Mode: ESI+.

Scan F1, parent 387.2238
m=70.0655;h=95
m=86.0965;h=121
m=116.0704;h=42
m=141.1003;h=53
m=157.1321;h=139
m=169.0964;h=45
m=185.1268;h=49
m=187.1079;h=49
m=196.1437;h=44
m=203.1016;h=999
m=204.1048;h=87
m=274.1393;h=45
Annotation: Likely formula C17H30N4O6 ([M+H]+, ion C17H31N4O6+). Class: Polypeptides. (p = 0.97). tR 0.6 min.
Peaks: 203.1016 C8H15N2O4+; 196.1437 C10H18N3O+; 185.1268 C9H17N2O2+; 169.0964 C8H13N2O2+; 157.1321 C8H17N2O+; 116.0704 C5H10NO2+; 86.0965 C5H12N+; 70.0655 C4H8N+
Structure candidates for C17H30N4O6 [M+H]+, most likely first: 0.07 CC(C)CC(N)C(=O)NC(C)C(=O)N1CCCC1C(=O)NC(CO)C(=O)O (in silico); 0.05 CCC(C)C(N)C(=O)NC(C)C(=O)N1CCCC1C(=O)NC(CO)C(=O)O (in silico); 0.88 something else

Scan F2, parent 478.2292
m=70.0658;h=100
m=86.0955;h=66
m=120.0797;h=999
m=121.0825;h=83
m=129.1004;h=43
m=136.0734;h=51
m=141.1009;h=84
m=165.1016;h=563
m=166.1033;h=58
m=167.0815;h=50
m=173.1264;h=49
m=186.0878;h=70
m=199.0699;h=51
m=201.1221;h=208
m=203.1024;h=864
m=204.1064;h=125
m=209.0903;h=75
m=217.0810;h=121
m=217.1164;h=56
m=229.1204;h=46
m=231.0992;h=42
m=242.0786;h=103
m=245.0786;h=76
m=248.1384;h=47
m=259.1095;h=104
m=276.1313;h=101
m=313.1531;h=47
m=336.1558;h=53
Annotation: Likely formula C22H31N5O7 ([M+H]+, ion C22H32N5O7+). Class: Polypeptides. (p = 0.90). tR 0.9 min.
Peaks: 313.1531 C18H21N2O3+; 276.1313 C14H18N3O3+; 259.1095 C19H15O+; 248.1384 C13H18N3O2+; 245.0786 C14H13O4+; 242.0786 C14H12NO3+; 231.0992 C14H15O3+; 229.1204 C15H17O2+; 217.1164 C9H17N2O4+; 217.0810 C8H13N2O5+; 209.0903 C10H13N2O3+; 201.1221 C9H17N2O3+; 199.0699 C8H11N2O4+; 173.1264 C8H17N2O2+; 165.1016 C9H13N2O+; 141.1009 C7H13N2O+; 86.0955 C5H12N+
Structure candidates for C22H31N5O7 [M+H]+, most likely first: 0.21 NC(=O)CCC(NC(=O)C(N)Cc1ccccc1)C(=O)N1CCCC1C(=O)NC(CO)C(=O)O (in silico); 0.79 something else

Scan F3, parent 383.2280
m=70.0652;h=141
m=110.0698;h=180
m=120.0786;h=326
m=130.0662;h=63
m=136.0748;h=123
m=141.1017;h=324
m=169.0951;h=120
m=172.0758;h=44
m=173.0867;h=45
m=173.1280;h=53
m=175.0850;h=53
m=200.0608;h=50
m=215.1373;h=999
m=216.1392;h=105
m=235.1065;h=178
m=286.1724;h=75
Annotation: Likely formula C18H30N4O5 ([M+H]+, ion C18H31N4O5+). (p = 0.95). tR 1.1 min.
Peaks: 235.1065 C12H15N2O3+; 215.1373 C10H19N2O3+; 175.0850 C10H11N2O+; 173.1280 C8H17N2O2+; 169.0951 C8H13N2O2+; 141.1017 C7H13N2O+; 136.0748 C8H10NO+; 110.0698 C5H8N3+; 70.0652 C4H8N+
Structure candidates for C18H30N4O5 [M+H]+, most likely first: 0.21 CC(NC(=O)C1CCCN1)C(=O)N1CCCC1C(=O)NC(C(=O)O)C(C)C (in silico); 0.79 something else

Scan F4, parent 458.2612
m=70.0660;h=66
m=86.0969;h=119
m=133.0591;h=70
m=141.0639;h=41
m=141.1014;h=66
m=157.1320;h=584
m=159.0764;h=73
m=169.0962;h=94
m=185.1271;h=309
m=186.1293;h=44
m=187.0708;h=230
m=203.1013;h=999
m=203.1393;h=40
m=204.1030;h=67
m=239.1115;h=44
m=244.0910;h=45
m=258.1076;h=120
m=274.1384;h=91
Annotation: Likely formula C20H35N5O7 ([M+H]+, ion C20H36N5O7+). Class: Polypeptides. (p = 0.92). tR 1.3 min.
Peaks: 274.1384 C11H20N3O5+; 258.1076 C10H16N3O5+; 244.0910 C9H14N3O5+; 203.1013 C8H15N2O4+; 187.0708 C7H11N2O4+; 185.1271 C9H17N2O2+; 169.0962 C8H13N2O2+; 157.1320 C8H17N2O+; 141.1014 C7H13N2O+; 133.0591 C4H9N2O3+
Structure candidates for C20H35N5O7 [M+H]+, most likely first: 0.11 CC(C)CC(NC(=O)C(C)N)C(=O)NC(C)C(=O)N1CCCC1C(=O)NC(CO)C(=O)O (in silico); 0.04 CCC(C)C(NC(=O)C(C)N)C(=O)NC(C)C(=O)N1CCCC1C(=O)NC(CO)C(=O)O (in silico); 0.85 something else

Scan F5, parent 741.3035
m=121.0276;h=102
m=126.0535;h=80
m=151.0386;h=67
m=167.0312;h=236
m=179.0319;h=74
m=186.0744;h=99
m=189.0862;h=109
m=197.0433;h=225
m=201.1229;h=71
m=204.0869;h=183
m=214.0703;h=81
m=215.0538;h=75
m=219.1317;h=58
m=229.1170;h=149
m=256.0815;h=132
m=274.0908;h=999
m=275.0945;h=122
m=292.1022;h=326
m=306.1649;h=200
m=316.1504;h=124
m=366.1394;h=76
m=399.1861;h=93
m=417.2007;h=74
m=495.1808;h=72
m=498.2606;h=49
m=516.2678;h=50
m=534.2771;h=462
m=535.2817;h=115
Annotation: Unknown. tR 1.5 min.

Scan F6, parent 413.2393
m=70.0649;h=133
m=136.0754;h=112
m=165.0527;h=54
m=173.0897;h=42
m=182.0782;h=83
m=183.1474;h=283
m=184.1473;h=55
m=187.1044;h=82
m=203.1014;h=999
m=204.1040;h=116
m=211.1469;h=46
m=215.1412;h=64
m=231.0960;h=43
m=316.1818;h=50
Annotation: Likely formula C19H32N4O6 ([M+H]+, ion C19H33N4O6+). (p = 0.98). tR 1.6 min.
Peaks: 231.0960 C9H15N2O5+; 215.1412 C15H19O+; 211.1469 C16H19+; 203.1014 C8H15N2O4+; 183.1474 C10H19N2O+; 165.0527 C9H9O3+; 136.0754 C8H10NO+; 70.0649 C4H8N+
Structure candidates for C19H32N4O6 [M+H]+, most likely first: 0.11 CCC(C)C(NC(=O)C1CCCN1)C(=O)N1CCCC1C(=O)NC(CO)C(=O)O (in silico); 0.04 CC(C)CC(NC(=O)C1CCCN1)C(=O)N1CCCC1C(=O)NC(CO)C(=O)O (in silico); 0.85 something else

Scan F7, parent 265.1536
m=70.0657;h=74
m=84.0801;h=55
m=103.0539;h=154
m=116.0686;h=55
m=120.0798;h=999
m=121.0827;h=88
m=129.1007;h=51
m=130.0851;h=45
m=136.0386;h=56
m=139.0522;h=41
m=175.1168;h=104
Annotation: Likely formula C14H20N2O3 ([M+H]+, ion C14H21N2O3+). Class: Carboxylic acids and derivatives. (p = 0.95). tR 1.7 min.
Peaks: 136.0386 C7H6NO2+; 130.0851 C6H12NO2+; 129.1007 C6H13N2O+; 103.0539 C8H7+; 84.0801 C5H10N+

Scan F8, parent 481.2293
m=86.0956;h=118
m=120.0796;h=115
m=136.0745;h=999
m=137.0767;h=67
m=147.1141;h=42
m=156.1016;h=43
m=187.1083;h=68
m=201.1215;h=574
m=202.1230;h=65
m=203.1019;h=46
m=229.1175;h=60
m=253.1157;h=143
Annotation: The ion is C22H33N4O8+. (p = 0.97). tR 2.7 min.
Peaks: 253.1157 C12H17N2O4+; 229.1175 C10H17N2O4+; 203.1019 C8H15N2O4+; 201.1215 C9H17N2O3+; 156.1016 C8H14NO2+; 136.0745 C8H10NO+; 86.0956 C5H12N+

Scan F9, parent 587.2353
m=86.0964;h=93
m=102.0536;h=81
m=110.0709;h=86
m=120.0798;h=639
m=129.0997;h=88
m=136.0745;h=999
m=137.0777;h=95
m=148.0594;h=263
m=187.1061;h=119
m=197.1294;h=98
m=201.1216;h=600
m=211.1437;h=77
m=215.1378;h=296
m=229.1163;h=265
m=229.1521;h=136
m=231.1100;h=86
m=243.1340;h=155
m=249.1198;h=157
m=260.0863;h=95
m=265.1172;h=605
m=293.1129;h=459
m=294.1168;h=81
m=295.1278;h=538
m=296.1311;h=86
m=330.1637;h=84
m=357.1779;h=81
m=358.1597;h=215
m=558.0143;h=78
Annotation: Likely formula C28H34N4O10 ([M+H]+, ion C28H35N4O10+). (p = 0.96). tR 3.0 min.
Peaks: 357.1779 C20H25N2O4+; 330.1637 C14H24N3O6+; 295.1278 C14H19N2O5+; 293.1129 C17H15N3O2+•; 265.1172 C13H17N2O4+; 260.0863 C9H14N3O6+; 243.1340 C14H17N3O+•; 229.1521 C11H21N2O3+; 229.1163 C10H17N2O4+; 215.1378 C10H19N2O3+; 211.1437 C11H19N2O2+; 201.1216 C9H17N2O3+; 187.1061 C8H15N2O3+; 148.0594 C5H10NO4+; 136.0745 C8H10NO+; 110.0709 C5H8N3+; 102.0536 C4H8NO2+; 86.0964 C5H12N+
Structure candidates for C28H34N4O10 [M+H]+, most likely first: 0.21 NC(Cc1ccc(O)cc1)C(=O)NC(CCC(=O)O)C(=O)NC(Cc1ccccc1)C(=O)NC(CCC(=O)O)C(=O)O (in silico); 0.79 something else

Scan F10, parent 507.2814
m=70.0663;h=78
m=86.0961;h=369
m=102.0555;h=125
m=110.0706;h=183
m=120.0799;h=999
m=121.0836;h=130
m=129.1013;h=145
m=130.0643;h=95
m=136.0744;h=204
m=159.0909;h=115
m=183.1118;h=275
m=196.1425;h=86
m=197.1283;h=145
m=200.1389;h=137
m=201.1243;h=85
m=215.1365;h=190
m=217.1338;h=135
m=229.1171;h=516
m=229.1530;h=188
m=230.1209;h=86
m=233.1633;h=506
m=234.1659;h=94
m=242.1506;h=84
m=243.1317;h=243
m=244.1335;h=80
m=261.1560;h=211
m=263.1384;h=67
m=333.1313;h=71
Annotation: Likely formula C25H38N4O7 ([M+H]+, ion C25H39N4O7+). Class: Polypeptides. (p = 0.97). tR 3.6 min.
Peaks: 333.1313 C18H21O6+; 263.1384 C14H19N2O3+; 243.1317 C11H19N2O4+; 233.1633 C14H21N2O+; 229.1530 C11H21N2O3+; 229.1171 C10H17N2O4+; 196.1425 C10H18N3O+; 183.1118 C9H15N2O2+; 159.0909 C10H11N2+; 136.0744 C8H10NO+; 130.0643 C9H8N+; 129.1013 C6H13N2O+; 110.0706 C5H8N3+; 86.0961 C5H12N+
Structure candidates for C25H38N4O7 [M+H]+, most likely first: 0.07 CC(C)CC(NC(=O)C(N)Cc1ccccc1)C(=O)NC(CCC(=O)O)C(=O)NC(C(=O)O)C(C)C (in silico); 0.04 CCC(C)C(NC(=O)C(N)Cc1ccccc1)C(=O)NC(CCC(=O)O)C(=O)NC(C(=O)O)C(C)C (in silico); 0.89 something else

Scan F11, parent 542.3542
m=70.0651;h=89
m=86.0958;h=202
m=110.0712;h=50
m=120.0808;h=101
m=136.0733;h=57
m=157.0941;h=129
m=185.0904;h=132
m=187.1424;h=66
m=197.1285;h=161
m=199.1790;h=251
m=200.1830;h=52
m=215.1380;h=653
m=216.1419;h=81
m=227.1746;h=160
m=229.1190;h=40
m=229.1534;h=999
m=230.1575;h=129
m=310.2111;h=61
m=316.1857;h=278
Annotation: Likely formula C26H47N5O7 ([M+H]+, ion C26H48N5O7+). Class: Polypeptides. (p = 0.96). tR 3.8 min.
Peaks: 310.2111 C16H28N3O3+; 229.1534 C11H21N2O3+; 227.1746 C12H23N2O2+; 215.1380 C10H19N2O3+; 199.1790 C11H23N2O+; 187.1424 C9H19N2O2+; 185.0904 C8H13N2O3+; 110.0712 C5H8N3+; 86.0958 C5H12N+; 70.0651 C4H8N+

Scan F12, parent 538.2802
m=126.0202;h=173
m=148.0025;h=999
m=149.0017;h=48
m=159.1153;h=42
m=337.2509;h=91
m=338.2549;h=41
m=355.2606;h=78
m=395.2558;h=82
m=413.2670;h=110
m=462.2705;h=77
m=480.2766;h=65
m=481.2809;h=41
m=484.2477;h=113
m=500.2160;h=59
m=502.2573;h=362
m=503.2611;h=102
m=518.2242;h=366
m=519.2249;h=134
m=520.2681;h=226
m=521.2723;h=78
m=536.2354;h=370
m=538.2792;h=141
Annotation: The ion is C26H45NNaO7S+. Class: Steroids and steroid derivatives. (p = 1.00). tR 3.9 min.
Peaks: 538.2792 C26H45NNaO7S+ precursor; 520.2681 C26H43NNaO6S+ (H2O lost); 480.2766 C26H42NO5S+ (H3NaO2 lost); 413.2670 C21H42NaO4S+; 395.2558 C21H40NaO3S+; 159.1153 C12H15+; 149.0017 C6H6NaOS+; 126.0202 C2H8NO3S+

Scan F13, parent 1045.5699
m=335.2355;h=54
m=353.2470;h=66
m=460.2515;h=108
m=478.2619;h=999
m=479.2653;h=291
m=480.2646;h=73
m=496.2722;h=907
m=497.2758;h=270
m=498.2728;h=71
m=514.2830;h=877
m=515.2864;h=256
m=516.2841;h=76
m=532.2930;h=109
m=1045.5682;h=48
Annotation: The ion is C52H89N2O15S2+. This ion alone may not settle the call. (p = 0.90). tR 4.1 min.
Peaks: 1045.5682 C52H89N2O15S2+ precursor; 353.2470 C21H37O2S+

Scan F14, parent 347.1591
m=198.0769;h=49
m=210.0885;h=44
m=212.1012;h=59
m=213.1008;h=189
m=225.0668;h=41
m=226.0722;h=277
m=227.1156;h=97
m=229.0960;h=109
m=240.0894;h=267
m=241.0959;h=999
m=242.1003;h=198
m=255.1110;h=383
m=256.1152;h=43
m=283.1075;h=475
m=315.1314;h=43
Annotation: Likely formula C18H22N2O5 ([M+H]+, ion C18H23N2O5+). (p = 0.95). tR 4.4 min.
Peaks: 315.1314 C17H19N2O4+ (CH4O lost); 255.1110 C15H15N2O2+ (C3H8O3 lost); 241.0959 C14H13N2O2+; 229.0960 C13H13N2O2+; 227.1156 C14H15N2O+; 226.0722 C13H10N2O2+•; 213.1008 C13H13N2O+

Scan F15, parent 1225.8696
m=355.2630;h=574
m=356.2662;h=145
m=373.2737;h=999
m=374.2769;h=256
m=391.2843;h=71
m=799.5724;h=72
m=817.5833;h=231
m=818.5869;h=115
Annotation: Unassigned. tR 5.3 min.

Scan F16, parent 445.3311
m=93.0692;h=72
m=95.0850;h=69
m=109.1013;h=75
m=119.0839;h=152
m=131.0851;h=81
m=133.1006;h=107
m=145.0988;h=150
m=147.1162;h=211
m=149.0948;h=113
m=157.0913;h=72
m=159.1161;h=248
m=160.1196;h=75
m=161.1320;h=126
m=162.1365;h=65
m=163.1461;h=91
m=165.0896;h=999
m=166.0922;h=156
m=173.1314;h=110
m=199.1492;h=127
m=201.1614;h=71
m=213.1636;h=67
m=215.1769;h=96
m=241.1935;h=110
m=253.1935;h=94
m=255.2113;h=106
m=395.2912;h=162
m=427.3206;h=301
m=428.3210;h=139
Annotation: The ion is C28H45O4+. (p = 0.99). tR 5.4 min.
Peaks: 395.2912 C27H39O2+ (CH6O2 lost); 253.1935 C19H25+; 241.1935 C18H25+; 201.1614 C15H21+; 173.1314 C13H17+; 165.0896 C10H13O2+; 163.1461 C12H19+; 161.1320 C12H17+; 159.1161 C12H15+; 149.0948 C10H13O+; 147.1162 C11H15+; 133.1006 C10H13+; 131.0851 C10H11+; 119.0839 C9H11+; 109.1013 C8H13+; 95.0850 C7H11+; 93.0692 C7H9+
Structure candidates for C28H48O6 [M+H-2H2O]+, most likely first: 0.19 COC(=O)C(CO)CCCC(C)C1CCC2C3C(O)CC4CC(O)CCC4(C)C3CC(O)C12C; 0.81 something else

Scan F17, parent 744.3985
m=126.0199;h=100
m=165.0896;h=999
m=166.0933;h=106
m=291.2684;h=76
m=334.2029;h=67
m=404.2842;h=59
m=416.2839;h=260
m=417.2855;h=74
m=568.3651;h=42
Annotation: The ion is C37H62NO12S+. (p = 0.90). tR 6.1 min.
Peaks: 334.2029 C16H32NO4S+; 165.0896 C10H13O2+

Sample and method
Species: Mus musculus
Acquired on: impact
This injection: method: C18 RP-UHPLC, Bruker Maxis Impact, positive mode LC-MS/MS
Keywords: GNPS, Metabolomics, mus musculus
MassIVE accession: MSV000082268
